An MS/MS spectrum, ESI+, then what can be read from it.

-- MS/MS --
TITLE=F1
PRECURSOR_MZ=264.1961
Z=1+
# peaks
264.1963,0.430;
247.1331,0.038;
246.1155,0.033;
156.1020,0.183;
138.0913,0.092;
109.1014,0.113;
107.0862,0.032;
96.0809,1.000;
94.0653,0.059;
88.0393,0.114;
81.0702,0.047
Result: Assigned ions: 156.1020 C8H14NO2+, 96.0809 C6H10N+. Ion formula C16H26NO2+; adduct and structure open. It comes off at 7.3 min.

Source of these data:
Source given for the study: environmental samples
MS platform: Q Exactive
Preparation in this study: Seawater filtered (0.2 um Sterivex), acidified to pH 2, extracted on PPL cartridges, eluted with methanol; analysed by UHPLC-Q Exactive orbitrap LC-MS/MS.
Sample metadata: material: seawater dissolved organic matter extract; extract: PPL solid-phase extraction, methanol eluate; setting: dark incubation experiment
Dataset: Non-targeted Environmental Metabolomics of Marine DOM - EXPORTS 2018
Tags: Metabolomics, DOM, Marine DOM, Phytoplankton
